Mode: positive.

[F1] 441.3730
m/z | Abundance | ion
95.0860 | 74 | C7H11+
121.1014 | 57 | C9H13+
135.1166 | 71 | C10H15+
149.1328 | 58 | C11H17+
161.1325 | 76 | C12H17+
163.1481 | 100 | C12H19+
175.1482 | 68 | C13H19+
203.1793 | 88 | C15H23+
215.1796 | 61 | C16H23+
229.1953 | 73 | C17H25+
Call: Neutral formula C30H48O2 ([M+H]+); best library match Soyaspongenol C, SMILES CC1(C)C=CC2(C)CCC3(C)C(=CCC4C5(C)CCC(O)C(C)(CO)C5CCC43C)C2C1. Isomers are not excluded. (Lipids and lipid-like molecules / Prenol lipids). Elutes at 460 s.

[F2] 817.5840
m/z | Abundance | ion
159.1171 | 5 | C12H15+
337.2524 | 14 | C24H33O+
338.2560 | 4 | 
353.2475 | 4 | 
355.2636 | 100 | C24H35O2+
356.2667 | 27 | 
373.2744 | 78 | C24H37O3+
374.2775 | 21 | 
391.2846 | 26 | C24H39O4+
392.2881 | 7 | 
Call: Composition C48H81O10+; not identified further. Likely class: Steroids and steroid derivatives. Elutes at 328 s.
Ranked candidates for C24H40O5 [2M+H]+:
0.30 cholic acid, CC(CCC(=O)O)C1CCC2C3C(O)CC4CC(O)CCC4(C)C3CC(O)C12C
0.70 something else

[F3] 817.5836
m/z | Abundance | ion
159.1170 | 5 | C12H15+
161.1330 | 3 | 
337.2529 | 11 | C24H33O+
338.2562 | 3 | 
355.2638 | 100 | C24H35O2+
356.2668 | 27 | 
357.2700 | 3 | 
373.2742 | 64 | C24H37O3+
374.2776 | 19 | 
391.2854 | 3 | 
Call: Composition C48H81O10+; not identified further. Likely class: Steroids and steroid derivatives. Elutes at 319 s.
Ranked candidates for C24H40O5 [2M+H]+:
0.30 cholic acid, CC(CCC(=O)O)C1CCC2C3C(O)CC4CC(O)CCC4(C)C3CC(O)C12C
0.70 something else

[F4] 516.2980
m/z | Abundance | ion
86.0966 | 25 | C5H12N+
126.0220 | 100 | C2H8NO3S+
159.1165 | 26 | C12H15+
208.0613 | 21 | C10H10NO4+
213.1626 | 23 | 
319.2428 | 21 | C24H31+
337.2510 | 63 | 
355.2632 | 25 | C24H35O2+
462.2660 | 59 | C26H40NO4S+ (loss of 3 H2O)
463.2696 | 19 | 
Call: C26H46NO7S+; most likely C26H45NO7S as [M+H]+. No structure assigned. Likely class: Steroids and steroid derivatives. Elutes at 274 s.
Ranked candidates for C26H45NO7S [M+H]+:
0.30 taurohyocholic acid, CC(CCC(=O)NCCS(=O)(=O)O)C1CCC2C3C(O)C(O)C4CC(O)CCC4(C)C3CCC12C
0.05 CC(CCC(=O)NCCS(=O)(=O)O)C1CCC2C3(O)CCC4CC(O)CCC4(C)C3CC(O)C12C
0.03 CC(CCC(=O)NCCS(=O)(=O)O)C1CCC2C3CC(O)C4CC(O)CCC4(C)C3CC(O)C12C
0.62 something else

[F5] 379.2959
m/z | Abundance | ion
147.0807 | 43 | C10H11O+
151.0752 | 25 | C9H11O2+
161.0970 | 22 | C11H13O+
163.0749 | 35 | C10H11O2+
175.0752 | 35 | C11H11O2+
245.1899 | 39 | C17H25O+
273.1845 | 40 | 
344.2584 | 100 | C22H34NO2+ (loss of H2O + NH3)
361.2863 | 88 | C22H37N2O2+ (loss of H2O)
379.2950 | 22 | C22H39N2O3+ precursor
Call: Best ion formula, uncertain: C22H39N2O3+. Elutes at 322 s.

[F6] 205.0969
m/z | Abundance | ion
115.0533 | 18 | C9H7+ (loss of C2H6N2O2)
118.0649 | 93 | C8H8N+ (piece *c1c[nH]c2ccccc12)
130.0649 | 19 | C9H8N+ indolylmethyl (quinolinium)
132.0807 | 34 | C9H10N+ (piece *Cc1c[nH]c2ccccc12)
142.0649 | 19 | C10H8N+ (loss of CH5NO2)
143.0726 | 39 | C10H9N+•
144.0806 | 39 | C10H10N+ (loss of CH3NO2)
146.0602 | 100 | C9H8NO+ (loss of C2H5NO)
159.0907 | 16 | 
170.0600 | 16 | C11H8NO+ (loss of H2O + NH3)
Call: Level 2: Tryptophan | C11H12N2O2 | [M+H]+ | NC(Cc1c[nH]c2ccccc12)C(=O)O. (Organoheterocyclic compounds > Indoles and derivatives). Elutes at 173 s.

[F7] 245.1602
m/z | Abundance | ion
84.0813 | 17 | C5H10N+
86.0959 | 38 | C5H12N+
110.0704 | 14 | C5H8N3+
114.0668 | 100 | C4H8N3O+
129.1025 | 10 | C6H13N2O+
130.0852 | 10 | 
132.1018 | 18 | C6H14NO2+
133.0331 | 13 | 
215.0792 | 9 | 
217.0971 | 9 | 
Call: C10H21N4O3+; most likely C10H20N4O3 as [M+H]+. No structure assigned. Likely class: Carboxylic acids and derivatives. Elutes at 188 s.
Ranked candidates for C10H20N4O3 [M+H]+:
0.08 CCC(C)C(NC(=O)CN(C)C(=N)N)C(=O)O
0.07 CC(C)CC(NC(=O)CN(C)C(=N)N)C(=O)O
0.85 something else

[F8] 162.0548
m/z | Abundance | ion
89.0390 | 42 | C7H5+ (loss of C2H3NO2)
107.0488 | 15 | C7H7O+ (loss of C2HNO)
116.0495 | 100 | C8H6N+ (loss of CH2O2)
133.0514 | 12 | C8H7NO+•
134.0604 | 33 | C8H8NO+ (loss of CO)
144.0446 | 84 | C9H6NO+ (loss of H2O)
145.0490 | 18 | 
146.0597 | 12 | 
148.0081 | 7 | 
162.0551 | 55 | C9H8NO2+ precursor
Call: Composition C9H8NO2+; not identified further. Likely class: Quinolines and derivatives. Possibly formed in the source. Elutes at 201 s.

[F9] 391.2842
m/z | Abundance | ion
145.1011 | 63 | C11H13+
149.1324 | 22 | C11H17+
199.1479 | 25 | C15H19+
201.1636 | 18 | C15H21+
213.1639 | 17 | C16H21+
215.1794 | 22 | C16H23+
309.2578 | 100 | C23H33+ (loss of CH6O4)
310.2614 | 25 | 
337.2524 | 24 | C24H33O+ (loss of 3 H2O)
355.2632 | 56 | C24H35O2+ (loss of 2 H2O)
Call: 12-Ketolithocholic acid, C24H38O4, [M+H]+, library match (level 2). SMILES CC(CCC(=O)O)C1CCC2C3CCC4CC(O)CCC4(C)C3CC(=O)C12C. Compound class: Lipids and lipid-like molecules > Steroids and steroid derivatives. Elutes at 369 s.

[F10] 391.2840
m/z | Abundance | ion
133.1002 | 30 | 
147.1172 | 38 | C11H15+
159.1168 | 33 | C12H15+
161.1323 | 45 | C12H17+
215.1806 | 41 | 
309.2594 | 37 | 
327.2686 | 53 | C23H35O+ (loss of CH2O2 + H2O)
337.2539 | 35 | C24H33O+ (loss of 3 H2O)
355.2637 | 100 | C24H35O2+ (loss of 2 H2O)
373.2750 | 25 | C24H37O3+ (loss of H2O)
Call: Neutral formula C24H38O4 ([M+H]+); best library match 12-Ketolithocholic acid, SMILES CC12C(=O)CC3C(CCC4CC(O)CCC43C)C1CCC2C(C)CCC(=O)O. (Lipids and lipid-like molecules > Steroids and steroid derivatives). Elutes at 354 s.

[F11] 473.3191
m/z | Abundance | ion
249.0652 | 22 | 
250.0685 | 7 | 
305.0979 | 8 | 
305.1299 | 46 | C17H22O3P+
306.1326 | 7 | 
361.1921 | 100 | C21H30O3P+
362.2004 | 33 | C21H31O3P+•
417.2566 | 21 | C25H38O3P+ (loss of C4H8)
418.2551 | 11 | 
471.3301 | 24 | 
Call: C29H46O3P+; most likely C29H45O3P as [M+H]+. No structure assigned. Likely class: Benzene and substituted derivatives. Elutes at 552 s.
Ranked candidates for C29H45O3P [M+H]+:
0.25 CC(C)(C)c1ccc(OP(C)(=O)Oc2ccc(C(C)(C)C)cc2C(C)(C)C)c(C(C)(C)C)c1
0.14 bis(2,4-ditert-butylphenyl) methyl phosphite, COP(Oc1ccc(C(C)(C)C)cc1C(C)(C)C)Oc1ccc(C(C)(C)C)cc1C(C)(C)C
0.11 Cc1cc(C(C)(C)C)c(OP(O)Oc2ccc(C(C)(C)C)cc2C(C)(C)C)c(C(C)(C)C)c1
0.50 something else

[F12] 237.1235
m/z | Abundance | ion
84.0813 | 15 | C5H10N+
120.0812 | 100 | C8H10N+
127.0860 | 10 | C6H11N2O+
130.0858 | 6 | C6H12NO2+
148.1114 | 7 | C10H14N+ (loss of C2H3NO3)
166.0865 | 15 | C9H12NO2+ (loss of C3H5NO)
175.1230 | 8 | C11H15N2+ (loss of CH2O3)
198.9344 | 16 | 
216.9406 | 15 | 
234.9493 | 27 | 
Call: C12H17N2O3+; most likely C12H16N2O3 as [M+H]+. No structure assigned. Likely class: Carboxylic acids and derivatives. Elutes at 181 s.

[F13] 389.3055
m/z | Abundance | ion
107.0854 | 32 | C8H11+
121.1019 | 39 | C9H13+
133.1010 | 40 | C10H13+
135.1170 | 55 | C10H15+
147.1168 | 53 | C11H15+
149.1324 | 47 | C11H17+
161.1323 | 46 | C12H17+
215.1794 | 34 | C16H23+
261.1861 | 30 | C17H25O2+
371.2939 | 100 | C25H39O2+ (loss of H2O)
Call: Composition C25H41O3+; not identified further. Likely class: Steroids and steroid derivatives. Elutes at 443 s.
Ranked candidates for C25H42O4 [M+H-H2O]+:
0.23 Methyl Deoxycholate, COC(=O)CCC(C)C1CCC2C3CCC4CC(O)CCC4(C)C3CC(O)C12C
0.03 COC1CCC2(C)C(CCC3C2CC(O)C2(C)C(C(C)CCC(=O)O)CCC32)C1
0.74 something else

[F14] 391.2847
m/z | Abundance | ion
133.1016 | 23 | C10H13+
135.1169 | 24 | C10H15+
147.1170 | 30 | C11H15+
159.1171 | 59 | C12H15+
161.1324 | 35 | C12H17+
173.1326 | 24 | C13H17+
199.1486 | 19 | C15H19+
337.2532 | 23 | C24H33O+ (loss of 3 H2O)
355.2639 | 100 | C24H35O2+ (loss of 2 H2O)
356.2674 | 23 | 
Call: C24H39O4+; most likely C24H38O4 as [M+H]+. No structure assigned. Likely class: Steroids and steroid derivatives. Elutes at 319 s.
Ranked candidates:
0.16 CC(CCC(=O)O)C1CCC2C3CC(=O)C4CC(O)CCC4(C)C3CCC12C as [M+H]+
0.06 3beta,7beta-Dihydroxychol-5-en-24-oic Acid, CC(CCC(=O)O)C1CCC2C3C(O)C=C4CC(O)CCC4(C)C3CCC12C as [M+H]+
0.04 Muricholic acid, CC(CCC(=O)O)C1CCC2C3C(O)C(O)C4CC(O)CCC4(C)C3CCC12C as [M+H-H2O]+
0.04 12alpha-hydroxy-3-oxo-5beta-cholan-24-oate, CC(CCC(=O)O)C1CCC2C3CCC4CC(=O)CCC4(C)C3CC(O)C12C as [M+H]+
0.70 something else

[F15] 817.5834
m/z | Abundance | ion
159.1173 | 6 | C12H15+
337.2533 | 15 | C24H33O+
338.2560 | 4 | 
353.2477 | 4 | C24H33O2+
355.2639 | 100 | C24H35O2+
356.2674 | 28 | 
373.2746 | 82 | C24H37O3+
374.2775 | 22 | 
391.2855 | 28 | C24H39O4+
392.2885 | 8 | 
Call: Composition C48H81O10+; not identified further. Likely class: Steroids and steroid derivatives. Elutes at 327 s.
Ranked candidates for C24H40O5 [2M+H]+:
0.30 cholic acid, CC(CCC(=O)O)C1CCC2C3C(O)CC4CC(O)CCC4(C)C3CC(O)C12C
0.70 something else

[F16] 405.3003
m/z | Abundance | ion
145.1013 | 46 | C11H13+
149.1321 | 19 | C11H17+
199.1481 | 23 | C15H19+
213.1636 | 17 | C16H21+
215.1796 | 27 | C16H23+
309.2580 | 100 | C23H33+ (loss of C2H8O4)
310.2608 | 26 | 
337.2529 | 26 | C24H33O+ (loss of CH8O3)
355.2634 | 51 | C24H35O2+ (loss of CH6O2)
369.2779 | 23 | C25H37O2+ (loss of 2 H2O)
Call: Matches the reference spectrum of methyl (3alpha)-3-hydroxy-12-oxocholan-24-oate. Formula C25H40O4, ion [M+H]+, structure COC(=O)CCC(C)C1CCC2C3CCC4CC(O)CCC4(C)C3CC(=O)C12C. (Steroids and steroid derivatives). Elutes at 423 s.

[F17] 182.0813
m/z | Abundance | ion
91.0547 | 100 | C7H7+ benzyl/tropylium
92.0583 | 8 | 
95.0494 | 37 | C6H7O+ (piece *c1ccc(O)cc1)
105.0450 | 13 | 
107.0496 | 19 | C7H7O+ hydroxybenzyl
118.0650 | 9 | C8H8N+ (loss of CH2O2 + H2O)
119.0493 | 56 | C8H7O+ (loss of CH5NO2)
123.0442 | 47 | C7H7O2+ (loss of C2H5NO)
136.0757 | 61 | C8H10NO+ tyrosine immonium
147.0456 | 8 | 
Call: [M+H]+ of Tyrosine (C9H11NO3); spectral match. NC(Cc1ccc(O)cc1)C(=O)O Isomers are not excluded. Compound class: Organic acids and derivatives / Carboxylic acids and derivatives. Elutes at 22 s.

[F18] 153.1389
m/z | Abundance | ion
96.0799 | 6 | C6H10N+ (loss of C3H7N)
98.0847 | 4 | 
111.0923 | 8 | C6H11N2+ (loss of C3H6)
125.1069 | 12 | C7H13N2+ (loss of C2H4)
153.1385 | 100 | C9H17N2+ precursor
Call: Composition C9H17N2+; not identified further. Likely class: Azepanes. Elutes at 719 s.

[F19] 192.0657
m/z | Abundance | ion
91.0564 | 4 | 
118.0652 | 6 | C8H8N+ (loss of C2H2O3)
128.0496 | 65 | C9H6N+ (loss of CH2O2 + H2O)
129.0503 | 7 | 
132.0450 | 17 | C8H6NO+ (loss of C2H4O2)
135.0433 | 3 | 
146.0603 | 100 | C9H8NO+ (loss of CH2O2)
147.0622 | 8 | 
Call: Neutral formula C10H9NO3 ([M+H]+); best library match (2-oxo-2,3-dihydro-1H-indol-3-yl)acetic acid, SMILES O=C(O)CC1C(O)=Nc2ccccc21. Alternative with the same formula: 2-oxo-1,2,3,4-tetrahydroquinoline-4-carboxylic acid (O=C1CC(C(=O)O)c2ccccc2N1). Compound class: Indoles and derivatives. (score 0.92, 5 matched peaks). Elutes at 216 s.

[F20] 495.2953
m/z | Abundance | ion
112.1119 | 8 | C7H14N+
136.0757 | 6 | C8H10NO+
155.1181 | 13 | C8H15N2O+
225.0913 | 9 | C15H13O2+
421.2122 | 9 | C25H29N2O4+ (loss of C3H10N2)
452.2553 | 9 | C26H34N3O4+ (loss of C2H5N)
466.2698 | 31 | C27H36N3O4+ (loss of CH3N)
467.2735 | 9 | 
478.2704 | 13 | C28H36N3O4+ (loss of NH3)
495.2971 | 100 | C28H39N4O4+ precursor
Call: C28H39N4O4+; most likely C28H38N4O4 as [M+H]+. No structure assigned. Likely class: Macrolactams. Elutes at 217 s.
Ranked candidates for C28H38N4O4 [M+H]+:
0.18 O=C1CC2NCCCNCCCCN(CCCN1)C(=O)CCc1ccc(O)c(c1)Oc1ccc2cc1 (in silico)
0.82 something else

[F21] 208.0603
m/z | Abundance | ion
92.0505 | 2 | 
116.0497 | 13 | C8H6N+ (loss of C2H4O4)
134.0596 | 19 | C8H8NO+ (loss of C2H2O3)
144.0444 | 33 | C9H6NO+ (loss of CH2O2 + H2O)
145.0479 | 4 | 
148.0393 | 6 | C8H6NO2+ (loss of C2H4O2)
162.0550 | 100 | C9H8NO2+ (loss of CH2O2)
163.0580 | 7 | 
Call: C10H10NO4+; most likely C10H9NO4 as [M+H]+. No structure assigned. Likely class: Indoles and derivatives. Elutes at 199 s.
Ranked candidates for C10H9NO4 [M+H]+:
0.14 2-(7-hydroxy-2-oxo-1,3-dihydroindol-3-yl)acetic acid, O=C(O)CC1C(=O)Nc2c(O)cccc21
0.05 2-(6-hydroxy-2-oxo-1,3-dihydroindol-3-yl)acetic acid, O=C(O)CC1C(=O)Nc2cc(O)ccc21
0.03 2-(5-hydroxy-2-oxo-1,3-dihydroindol-3-yl)acetic acid, O=C(O)CC1C(=O)Nc2ccc(O)cc21 (in silico)
0.78 something else

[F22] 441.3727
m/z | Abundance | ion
95.0857 | 69 | C7H11+
133.1013 | 56 | C10H13+
135.1163 | 60 | C10H15+
149.1323 | 88 | C11H17+
161.1318 | 66 | C12H17+
163.1482 | 93 | C12H19+
175.1487 | 61 | C13H19+
189.1626 | 57 | 
203.1790 | 100 | C15H23+
423.3623 | 57 | C30H47O+ (loss of H2O)
Call: Composition C30H49O2+; not identified further. Likely class: Prenol lipids. Elutes at 459 s.

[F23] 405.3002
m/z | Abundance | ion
145.1013 | 59 | C11H13+
149.1322 | 23 | C11H17+
199.1486 | 23 | C15H19+
201.1629 | 19 | 
215.1798 | 26 | C16H23+
309.2581 | 100 | C23H33+ (loss of C2H8O4)
310.2615 | 28 | 
337.2526 | 32 | C24H33O+ (loss of CH8O3)
355.2637 | 50 | C24H35O2+ (loss of CH6O2)
369.2799 | 22 | C25H37O2+ (loss of 2 H2O)
Call: [M+H]+ of methyl (3alpha)-3-hydroxy-12-oxocholan-24-oate (C25H40O4); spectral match. COC(=O)CCC(C)C1CCC2C3CCC4CC(O)CCC4(C)C3CC(=O)C12C. Class: Steroids and steroid derivatives. Elutes at 424 s.

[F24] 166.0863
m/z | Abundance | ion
77.0398 | 5 | 
79.0551 | 6 | C6H7+ (piece *c1ccccc1)
84.9603 | 5 | 
91.0548 | 6 | C7H7+ benzyl/tropylium
93.0702 | 6 | C7H9+ (piece *Cc1ccccc1)
103.0545 | 76 | C8H7+ (loss of CH5NO2)
104.0578 | 6 | 
105.0445 | 12 | 
120.0809 | 100 | C8H10N+ phenylalanine immonium
121.0838 | 9 | 
Call: [M+H]+, C9H11NO2, NC(Cc1ccccc1)C(=O)O, Phenylalanine [level 2]. Compound class: Carboxylic acids and derivatives. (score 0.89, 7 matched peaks). Elutes at 66 s.

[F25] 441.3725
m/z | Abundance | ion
95.0862 | 88 | C7H11+
121.1012 | 80 | C9H13+
135.1165 | 81 | C10H15+
149.1327 | 79 | C11H17+
161.1327 | 100 | C12H17+
163.1479 | 91 | C12H19+
175.1480 | 66 | C13H19+
189.1632 | 58 | C14H21+
203.1781 | 69 | 
229.1946 | 62 | C17H25+
Call: Composition C30H49O2+; not identified further. Likely class: Prenol lipids. Elutes at 473 s.

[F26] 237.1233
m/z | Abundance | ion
84.0819 | 7 | 
110.0727 | 8 | 
120.0800 | 100 | C8H10N+
121.0847 | 12 | 
130.0881 | 6 | 
131.0511 | 7 | 
166.0879 | 14 | 
198.9306 | 19 | 
216.9373 | 9 | 
234.9510 | 32 | 
Call: C12H17N2O3+; most likely C12H16N2O3 as [M+H]+. No structure assigned. Likely class: Carboxylic acids and derivatives. Elutes at 176 s.

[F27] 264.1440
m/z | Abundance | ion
86.0964 | 9 | C5H12N+
128.1069 | 13 | C7H14NO+
131.0579 | 25 | 
182.1174 | 24 | C10H16NO2+ (loss of CH6O4)
200.1281 | 100 | C10H18NO3+ (loss of CH2O2 + H2O)
216.9416 | 12 | 
228.1229 | 15 | C11H18NO4+ (loss of 2 H2O)
234.9505 | 11 | 
244.9358 | 10 | 
246.1337 | 13 | C11H20NO5+ (loss of H2O)
Call: C11H22NO6+; most likely C11H21NO6 as [M+H]+. No structure assigned. Likely class: Carboxylic acids and derivatives. Elutes at 48 s.
Ranked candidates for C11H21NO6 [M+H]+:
0.19 CC(C)CC(NCC(=O)C(O)C(O)CO)C(=O)O
0.16 CC(C)CC(NCC1(O)OCC(O)C1O)C(=O)O (in silico)
0.65 something else

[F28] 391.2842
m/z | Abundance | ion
133.1010 | 34 | C10H13+
147.1165 | 43 | C11H15+
159.1176 | 48 | C12H15+
161.1329 | 50 | C12H17+
215.1800 | 49 | C16H23+
309.2569 | 38 | C23H33+ (loss of CH6O4)
327.2696 | 45 | C23H35O+ (loss of CH2O2 + H2O)
337.2522 | 33 | C24H33O+ (loss of 3 H2O)
355.2630 | 100 | C24H35O2+ (loss of 2 H2O)
373.2732 | 28 | C24H37O3+ (loss of H2O)
Call: C24H39O4+; most likely C24H38O4 as [M+H]+. No structure assigned. Likely class: Steroids and steroid derivatives. Elutes at 356 s.
Ranked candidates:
0.16 CC(CCC(=O)O)C1CCC2C3CC(=O)C4CC(O)CCC4(C)C3CCC12C as [M+H]+
0.06 3beta,7beta-Dihydroxychol-5-en-24-oic Acid, CC(CCC(=O)O)C1CCC2C3C(O)C=C4CC(O)CCC4(C)C3CCC12C as [M+H]+
0.04 Muricholic acid, CC(CCC(=O)O)C1CCC2C3C(O)C(O)C4CC(O)CCC4(C)C3CCC12C as [M+H-H2O]+
0.04 12alpha-hydroxy-3-oxo-5beta-cholan-24-oate, CC(CCC(=O)O)C1CCC2C3CCC4CC(=O)CCC4(C)C3CC(O)C12C as [M+H]+
0.70 something else

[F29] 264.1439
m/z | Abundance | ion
87.0335 | 11 | 
96.0457 | 7 | 
128.1055 | 8 | 
131.0591 | 22 | 
182.1179 | 24 | C10H16NO2+ (loss of CH6O4)
200.1281 | 100 | C10H18NO3+ (loss of CH2O2 + H2O)
201.1318 | 10 | 
228.1237 | 13 | C11H18NO4+ (loss of 2 H2O)
234.9513 | 13 | 
246.1342 | 13 | C11H20NO5+ (loss of H2O)
Call: C11H22NO6+; most likely C11H21NO6 as [M+H]+. No structure assigned. Likely class: Carboxylic acids and derivatives. Elutes at 60 s.
Ranked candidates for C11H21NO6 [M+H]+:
0.19 CC(C)CC(NCC(=O)C(O)C(O)CO)C(=O)O
0.16 CC(C)CC(NCC1(O)OCC(O)C1O)C(=O)O (in silico)
0.65 something else

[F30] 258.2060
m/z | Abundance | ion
81.0716 | 8 | 
130.0618 | 4 | 
198.9298 | 9 | 
216.9395 | 4 | 
222.1848 | 34 | C14H24NO+ (loss of 2 H2O)
234.9532 | 16 | 
235.9529 | 4 | 
240.1959 | 100 | C14H26NO2+ (loss of H2O)
241.1985 | 8 | 
258.2062 | 37 | C14H28NO3+ precursor
Call: C14H28NO3+; most likely C14H27NO3 as [M+H]+. No structure assigned. Elutes at 224 s.

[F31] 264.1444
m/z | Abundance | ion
87.0308 | 10 | 
98.0956 | 11 | C6H12N+
126.0560 | 13 | C6H8NO2+
128.1072 | 11 | C7H14NO+
131.0578 | 28 | 
182.1189 | 22 | 
200.1278 | 100 | C10H18NO3+ (loss of CH2O2 + H2O)
228.1218 | 17 | 
234.9538 | 10 | 
246.1339 | 15 | C11H20NO5+ (loss of H2O)
Call: C11H22NO6+; most likely C11H21NO6 as [M+H]+. No structure assigned. Likely class: Carboxylic acids and derivatives. Elutes at 58 s.
Ranked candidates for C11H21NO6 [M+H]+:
0.19 CC(C)CC(NCC(=O)C(O)C(O)CO)C(=O)O
0.16 CC(C)CC(NCC1(O)OCC(O)C1O)C(=O)O (in silico)
0.65 something else

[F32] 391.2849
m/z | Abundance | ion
133.1015 | 22 | C10H13+
135.1169 | 25 | C10H15+
145.1009 | 18 | C11H13+
147.1174 | 31 | C11H15+
159.1173 | 52 | C12H15+
161.1330 | 32 | C12H17+
173.1325 | 22 | C13H17+
337.2528 | 23 | C24H33O+ (loss of 3 H2O)
355.2637 | 100 | C24H35O2+ (loss of 2 H2O)
356.2664 | 25 | 
Call: C24H39O4+; most likely C24H38O4 as [M+H]+. No structure assigned. Likely class: Steroids and steroid derivatives. Elutes at 317 s.
Ranked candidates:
0.16 CC(CCC(=O)O)C1CCC2C3CC(=O)C4CC(O)CCC4(C)C3CCC12C as [M+H]+
0.06 3beta,7beta-Dihydroxychol-5-en-24-oic Acid, CC(CCC(=O)O)C1CCC2C3C(O)C=C4CC(O)CCC4(C)C3CCC12C as [M+H]+
0.04 Muricholic acid, CC(CCC(=O)O)C1CCC2C3C(O)C(O)C4CC(O)CCC4(C)C3CCC12C as [M+H-H2O]+
0.04 12alpha-hydroxy-3-oxo-5beta-cholan-24-oate, CC(CCC(=O)O)C1CCC2C3CCC4CC(=O)CCC4(C)C3CC(O)C12C as [M+H]+
0.70 something else

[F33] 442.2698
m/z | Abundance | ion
107.0494 | 13 | C7H7O+
149.0589 | 6 | C9H9O2+
205.1336 | 19 | C12H17N2O+
206.1175 | 100 | C12H16NO2+
207.1201 | 11 | 
220.1344 | 6 | 
276.2062 | 11 | C16H26N3O+
277.1922 | 15 | C16H25N2O2+
294.2187 | 11 | C16H28N3O2+
442.2691 | 26 | C25H36N3O4+ precursor
Call: C25H36N3O4+; most likely C25H35N3O4 as [M+H]+. No structure assigned. Likely class: Phenols. Elutes at 227 s.
Ranked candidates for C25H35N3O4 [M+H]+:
0.11 NCCCCN(CCCNC(=O)CCc1ccc(O)cc1)C(=O)CCc1ccc(O)cc1 (in silico)
0.05 O=C(CCc1ccc(O)cc1)NCCCCNCCCNC(=O)CCc1ccc(O)cc1 (in silico)
0.84 something else

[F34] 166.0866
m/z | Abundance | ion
84.9600 | 16 | 
103.0546 | 58 | C8H7+ (loss of CH5NO2)
104.0578 | 8 | 
105.0450 | 12 | 
115.9695 | 6 | 
120.0810 | 100 | C8H10N+ phenylalanine immonium
121.0823 | 9 | 
124.9752 | 7 | 
133.9793 | 12 | 
142.9845 | 6 | 
Call: [M+H]+ of C9H11NO2: Phenylalanine, NC(Cc1ccccc1)C(=O)O. Likely class: Carboxylic acids and derivatives. Elutes at 65 s.
Ranked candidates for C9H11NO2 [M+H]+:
0.91 Phenylalanine, NC(Cc1ccccc1)C(=O)O
0.09 something else

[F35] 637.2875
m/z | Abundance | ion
166.0868 | 25 | C9H12NO2+
311.1392 | 43 | C18H19N2O3+
312.1426 | 17 | 
313.1530 | 18 | C15H23NO6+•
337.1184 | 15 | C19H17N2O4+
339.1324 | 20 | C16H21NO7+•
452.2180 | 100 | C25H30N3O5+
453.2221 | 37 | 
478.1978 | 30 | C26H28N3O6+
619.2759 | 30 | C33H39N4O8+ (loss of H2O)
Call: C33H41N4O9+; most likely C33H40N4O9 as [M+H]+. No structure assigned. Elutes at 243 s.
Ranked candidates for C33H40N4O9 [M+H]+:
0.06 CC1=C(CCC(=O)O)C(=Cc2[nH]c(CC3NC(=O)C(C(O)CO)=C3C)c(C)c2CCC(=O)O)N=C1C=C1NC(=O)C(C)=C1CCO (in silico)
0.04 Cc1c(C=O)[nH]c(Cc2[nH]c3c(c2C)C(=O)C(C(=O)O)C3c2[nH]c(CC3NC(=O)C(CO)C3C)c(C)c2CCC(=O)O)c1CCO (in silico)
0.90 something else

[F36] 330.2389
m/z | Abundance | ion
72.0820 | 24 | 
86.0972 | 60 | C5H12N+
110.0690 | 8 | 
120.0801 | 25 | C8H10N+
128.1076 | 21 | C7H14NO+
130.0638 | 10 | 
132.1019 | 9 | C6H14NO2+
171.1495 | 45 | C9H19N2O+
173.1288 | 100 | C8H17N2O2+
174.1320 | 9 | 
Call: C16H32N3O4+; most likely C16H31N3O4 as [M+H]+. No structure assigned. Elutes at 223 s.

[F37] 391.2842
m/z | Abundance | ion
145.1013 | 57 | C11H13+
147.1169 | 17 | C11H15+
149.1325 | 24 | C11H17+
199.1480 | 22 | C15H19+
201.1634 | 18 | C15H21+
215.1793 | 22 | C16H23+
309.2574 | 100 | C23H33+ (loss of CH6O4)
310.2612 | 23 | 
337.2529 | 23 | C24H33O+ (loss of 3 H2O)
355.2631 | 57 | C24H35O2+ (loss of 2 H2O)
Call: [M+H]+, C24H38O4, CC(CCC(=O)O)C1CCC2C3CCC4CC(O)CCC4(C)C3CC(=O)C12C, 12-Ketolithocholic acid [level 2]. Class: Lipids and lipid-like molecules / Steroids and steroid derivatives. Elutes at 367 s.

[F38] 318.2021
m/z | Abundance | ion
72.0820 | 20 | 
84.0824 | 21 | 
86.0977 | 47 | 
110.0705 | 32 | C5H8N3+
120.0812 | 47 | C8H10N+
129.1028 | 19 | C6H13N2O+
130.0868 | 16 | C6H12NO2+
143.1187 | 18 | C7H15N2O+
159.1136 | 100 | C7H15N2O2+
173.1277 | 30 | C8H17N2O2+
Call: Composition C14H28N3O5+; not identified further. Another ion of the same compound would help confirm this. Elutes at 209 s.

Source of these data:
Source: Mus musculus
Mass spectrometer: maXis
Preparation in this study: C18 reversed-phase UHPLC, Bruker maXis Impact QTOF, positive polarity LC-MS/MS.
Study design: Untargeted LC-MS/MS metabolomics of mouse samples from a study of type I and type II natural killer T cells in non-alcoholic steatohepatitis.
Sample metadata: method: C18 reversed-phase UHPLC, positive mode, maXis Impact
Dataset: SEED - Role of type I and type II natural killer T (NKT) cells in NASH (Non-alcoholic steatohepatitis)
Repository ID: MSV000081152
